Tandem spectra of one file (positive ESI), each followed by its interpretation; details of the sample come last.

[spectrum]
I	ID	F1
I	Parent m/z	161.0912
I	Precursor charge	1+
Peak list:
- 41.037 , 0.065 C3H5+
- 56.050 , 0.090 C3H6N+
- 84.043 , 1.000 C4H6NO+ (loss of C2H7NO2)
Interpretation: Likely formula C6H12N2O3 ([M+H]+, ion C6H13N2O3+). RT = 1.6 min.
Possible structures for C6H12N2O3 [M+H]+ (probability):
  Methyl 2,5-diamino-5-oxopentanoate, COC(=O)C(N)CCC(N)=O: 12%
  none of these: 88%

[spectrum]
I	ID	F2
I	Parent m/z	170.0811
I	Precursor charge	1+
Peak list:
- 77.041 , 0.051
- 79.054 , 0.048 C6H7+ (loss of C2H5NO3)
- 106.063 , 0.040
- 124.078 , 0.051
- 134.060 , 1.000 C8H8NO+ (loss of 2 H2O)
- 152.071 , 0.100 C8H10NO2+ (loss of H2O)
Interpretation: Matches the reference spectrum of pyridoxine. Formula C8H11NO3, ion [M+H]+, structure Cc1ncc(CO)c(CO)c1O. Class: Pyridines and derivatives. RT = 1.6 min

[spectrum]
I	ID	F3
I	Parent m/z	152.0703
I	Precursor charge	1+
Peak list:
- 42.033 , 0.099 C2H4N+
- 53.035 , 0.049
- 58.062 , 0.049
- 59.053 , 0.099
- 65.036 , 0.099
- 67.039 , 0.049
- 67.056 , 0.049
- 77.038 , 1.000 C6H5+ (loss of C2H5NO2)
- 79.053 , 0.198 C6H7+ (loss of C2H3NO2)
- 80.052 , 0.099
- 81.057 , 0.198
- 91.055 , 0.049 C7H7+ (loss of CH3NO2)
- 94.067 , 0.148
- 95.063 , 0.049
- 96.074 , 0.049
- 105.035 , 0.049
- 106.065 , 0.247 C7H8N+ (loss of CH2O2)
- 107.048 , 0.247 C7H7O+ (loss of CH3NO)
- 108.045 , 0.049 C6H6NO+ (loss of C2H4O)
- 123.063 , 0.049
- 124.073 , 0.099
- 134.060 , 0.400 C8H8NO+ (loss of H2O)
Interpretation: Composition C8H10NO2+; not identified further. RT = 1.6 min

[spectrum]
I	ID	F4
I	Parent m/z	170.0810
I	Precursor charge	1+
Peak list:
- 77.039 , 0.055 C6H5+ (loss of C2H7NO3)
- 124.076 , 0.061 C7H10NO+ (loss of CH2O2)
- 134.059 , 1.000 C8H8NO+ (loss of 2 H2O)
- 152.071 , 0.098 C8H10NO2+ (loss of H2O)
Interpretation: Putatively pyridoxine (C8H11NO3, [M+H]+): Cc1ncc(CO)c(CO)c1O. Class: Organoheterocyclic compounds / Pyridines and derivatives. RT = 1.6 min

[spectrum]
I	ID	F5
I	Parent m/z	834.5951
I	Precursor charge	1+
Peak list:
- 86.096 , 0.047 C5H12N+
- 184.074 , 1.000
- 185.075 , 0.047
- 649.515 , 0.047
- 775.486 , 0.047
- 832.004 , 0.047
Interpretation: Fragments are those of a phosphatidylcholine. Mass fits PC 40:6, C48H84NO8P, as [M+H]+. Only the total of carbons and double bonds is known. RT = 1.7 min

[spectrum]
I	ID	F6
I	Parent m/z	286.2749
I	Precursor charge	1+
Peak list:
- 41.040 , 0.333
- 43.050 , 0.333
- 44.048 , 1.000
- 45.032 , 0.333 C2H5O+
- 57.070 , 0.667 C4H9+
- 62.060 , 0.667 C2H8NO+
- 69.066 , 0.333
- 71.089 , 1.000
- 81.064 , 0.333
- 84.052 , 0.667
- 85.096 , 0.333
- 89.055 , 0.667
- 154.058 , 0.667
- 154.095 , 0.333
- 154.110 , 0.333
- 187.106 , 0.333
- 215.089 , 0.333
- 257.088 , 0.333
- 268.270 , 0.667
- 268.279 , 0.333
- 268.298 , 1.000
Interpretation: N-acylethanolamine; NAE 15:0; C17H35NO2; [M+H]+. The spectrum gives chain length, not branching or attachment site. RT = 1.9 min

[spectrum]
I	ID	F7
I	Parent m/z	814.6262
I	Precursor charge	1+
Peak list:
- 184.072 , 0.606 C5H15NO4P+
- 185.078 , 0.028
- 755.494 , 0.038
- 771.479 , 0.028
- 814.629 , 1.000 C46H89NO8P+ (precursor)
Interpretation: [M+H]+ of PC 38:2, C46H88NO8P (rule-based lipid annotation). RT = 1.9 min

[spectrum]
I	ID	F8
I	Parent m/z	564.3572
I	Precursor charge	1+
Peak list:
- 45.033 , 0.143 C2H5O+
- 87.045 , 0.075 C4H7O2+
- 89.057 , 0.858
- 133.086 , 1.000 C6H13O3+
- 175.090 , 0.051
- 177.114 , 0.423
- 221.130 , 0.152 C17H17+
- 265.161 , 0.064
- 309.185 , 0.064 C21H25O2+
- 353.221 , 0.051
- 503.284 , 0.051
- 547.330 , 0.296 C24H51O13+ (loss of NH3)
Interpretation: Composition C24H54NO13+; not identified further. Likely class: Organooxygen compounds. RT = 2.0 min

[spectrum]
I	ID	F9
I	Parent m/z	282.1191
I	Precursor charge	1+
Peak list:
- 43.018 , 0.078 C2H3O+
- 67.057 , 0.078
- 69.073 , 0.078
- 121.098 , 0.078
- 150.076 , 1.000
Interpretation: Composition C11H16N5O4+; not identified further. RT = 2.1 min

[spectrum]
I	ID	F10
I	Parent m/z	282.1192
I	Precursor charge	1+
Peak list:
- 69.071 , 0.046 C5H9+
- 150.076 , 1.000
Interpretation: Composition C11H16N5O4+; not identified further. RT = 2.1 min

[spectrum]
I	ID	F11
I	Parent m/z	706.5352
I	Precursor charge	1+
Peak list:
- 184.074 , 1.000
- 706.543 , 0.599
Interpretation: Fragments are those of a phosphatidylcholine. Mass fits PC 30:0, C38H76NO8P, as [M+H]+. Only the total of carbons and double bonds is known. RT = 2.1 min

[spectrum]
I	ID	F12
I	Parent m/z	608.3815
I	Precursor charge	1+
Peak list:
- 45.035 , 0.097
- 87.043 , 0.130 C4H7O2+
- 89.059 , 0.595 C4H9O2+
- 117.093 , 0.065
- 131.067 , 0.065
- 133.086 , 1.000 C6H13O3+
- 175.098 , 0.065
- 177.114 , 0.596
- 184.070 , 0.065
- 219.123 , 0.065 C10H19O5+
- 221.135 , 0.162
- 265.159 , 0.097 C19H21O+
- 309.180 , 0.097
- 459.283 , 0.065
- 503.300 , 0.065
- 547.327 , 0.097 C24H51O13+ (loss of C2H7NO)
- 547.350 , 0.065
- 591.357 , 0.600 C26H55O14+ (loss of NH3)
- 608.383 , 0.247 C26H58NO14+ (precursor)
Interpretation: Composition C26H58NO14+; not identified further. Likely class: Organooxygen compounds. RT = 2.2 min

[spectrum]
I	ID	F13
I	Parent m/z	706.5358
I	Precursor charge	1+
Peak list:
- 184.076 , 1.000 C12H10NO+
- 185.076 , 0.044
- 706.532 , 0.737 C38H77NO8P+ (precursor)
Interpretation: Likely formula C38H76NO8P ([M+H]+, ion C38H77NO8P+). Likely class: Glycerophospholipids. RT = 2.2 min

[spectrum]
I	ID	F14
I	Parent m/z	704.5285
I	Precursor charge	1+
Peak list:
- 184.072 , 1.000 C5H15NO4P+
- 185.078 , 0.065
- 704.519 , 0.294 C38H75NO8P+ (precursor)
Interpretation: Likely formula C38H74NO8P ([M+H]+, ion C38H75NO8P+). Likely class: Glycerophospholipids. RT = 2.2 min

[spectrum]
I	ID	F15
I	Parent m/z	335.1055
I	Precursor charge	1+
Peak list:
- 70.029 , 0.041
- 87.027 , 0.041 C4H7S+
- 91.055 , 0.171 C7H7+ benzyl/tropylium
- 98.027 , 0.163
- 114.034 , 0.509
- 160.042 , 1.000 C6H10NO2S+
- 176.068 , 0.930
- 189.064 , 0.093 C10H9N2O2+
- 202.024 , 0.041
- 217.056 , 0.041
- 217.068 , 0.051
- 217.078 , 0.041
Interpretation: [M+H]+ of Penicillin G (C16H18N2O4S); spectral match. CC1(C)SC2C(N=C(O)Cc3ccccc3)C(=O)N2C1C(=O)O. (Organic acids and derivatives > Carboxylic acids and derivatives). RT = 2.2 min

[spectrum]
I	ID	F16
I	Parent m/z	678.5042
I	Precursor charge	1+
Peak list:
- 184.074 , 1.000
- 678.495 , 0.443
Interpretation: phosphatidylcholine; PC 28:0; C36H72NO8P; [M+H]+. Only the total of carbons and double bonds is known. RT = 2.2 min

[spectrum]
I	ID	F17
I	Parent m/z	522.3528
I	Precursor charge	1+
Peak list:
- 104.104 , 0.165
- 125.002 , 0.082
- 134.096 , 0.041 C9H12N+
- 184.074 , 1.000
- 504.331 , 0.082
- 522.348 , 0.082
Interpretation: Composition C26H53NO7P+; not identified further. Likely class: Glycerophospholipids. RT = 2.2 min

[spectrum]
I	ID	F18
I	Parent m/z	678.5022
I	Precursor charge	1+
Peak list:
- 184.072 , 1.000 C5H15NO4P+
Interpretation: PC 28:0, C36H72NO8P, [M+H]+; phosphatidylcholine by its class-specific fragments. RT = 2.2 min

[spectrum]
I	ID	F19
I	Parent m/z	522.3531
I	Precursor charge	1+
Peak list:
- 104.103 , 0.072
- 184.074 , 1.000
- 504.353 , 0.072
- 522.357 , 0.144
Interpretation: Composition C26H53NO7P+; not identified further. Likely class: Glycerophospholipids. RT = 2.3 min

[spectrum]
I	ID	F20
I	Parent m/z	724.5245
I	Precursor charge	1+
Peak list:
- 44.049 , 0.046 C2H6N+
- 81.073 , 0.046
- 119.084 , 0.046 C9H11+
- 361.266 , 1.000
- 364.269 , 0.447
- 484.271 , 0.046
- 583.493 , 0.061
- 583.530 , 0.046
- 706.516 , 0.046 C41H73NO6P+ (loss of H2O)
- 706.531 , 0.061
Interpretation: Composition C41H75NO7P+; not identified further. Likely class: Glycerophospholipids. RT = 2.4 min

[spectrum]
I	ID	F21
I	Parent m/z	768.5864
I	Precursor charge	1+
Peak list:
- 184.074 , 0.563
- 385.274 , 0.029 C25H37O3+
- 627.539 , 0.066
- 768.578 , 1.000
Interpretation: [M+H]+ of PC O-36:4, C44H82NO7P (rule-based lipid annotation). RT = 2.4 min

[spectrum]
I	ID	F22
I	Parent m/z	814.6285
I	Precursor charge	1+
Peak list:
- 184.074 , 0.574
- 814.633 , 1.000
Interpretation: PC 38:2, C46H88NO8P, [M+H]+; phosphatidylcholine by its class-specific fragments. RT = 2.4 min

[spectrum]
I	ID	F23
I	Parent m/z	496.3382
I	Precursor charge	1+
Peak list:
- 86.092 , 0.080
- 104.104 , 0.481
- 184.074 , 1.000
- 258.112 , 0.119
- 478.303 , 0.119
- 478.331 , 0.119 C24H49NO6P+ (loss of H2O)
- 478.353 , 0.080
- 496.335 , 0.268 C24H51NO7P+ (precursor)
Interpretation: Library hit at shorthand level: LPC 16:0 | C24H50NO7P | [M+H]+. (lysophosphatidylcholine). RT = 2.5 min

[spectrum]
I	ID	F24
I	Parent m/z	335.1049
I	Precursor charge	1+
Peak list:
- 87.026 , 0.125 C4H7S+
- 91.052 , 0.174
- 98.019 , 0.093
- 114.039 , 0.615
- 160.040 , 0.961 C9H6NO2+
- 176.068 , 1.000
- 189.068 , 0.199
Interpretation: Level 2: Penicillin G | C16H18N2O4S | [M+H]+ | CC1(C)SC2C(N=C(O)Cc3ccccc3)C(=O)N2C1C(=O)O Regioisomers cannot be ruled out by MS2. Class: Organic acids and derivatives / Carboxylic acids and derivatives. RT = 2.5 min

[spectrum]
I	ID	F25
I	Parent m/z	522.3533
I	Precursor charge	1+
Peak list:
- 86.092 , 0.044
- 86.101 , 0.066
- 104.107 , 0.663 C5H14NO+
- 124.995 , 0.044
- 184.068 , 1.000
- 339.280 , 0.044
- 496.332 , 0.044
- 504.344 , 0.145 C26H51NO6P+ (loss of H2O)
- 504.381 , 0.044
Interpretation: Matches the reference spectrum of LPC 18:1: C26H52NO7P, ion [M+H]+. Class: lysophosphatidylcholine. RT = 2.5 min

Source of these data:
Source: Homo sapiens
MS platform: ABI Sciex 6600 TripleTOF
Material: Cultured cells
Strain: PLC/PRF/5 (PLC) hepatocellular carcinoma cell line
Genotype: circLARP2 knockout
Run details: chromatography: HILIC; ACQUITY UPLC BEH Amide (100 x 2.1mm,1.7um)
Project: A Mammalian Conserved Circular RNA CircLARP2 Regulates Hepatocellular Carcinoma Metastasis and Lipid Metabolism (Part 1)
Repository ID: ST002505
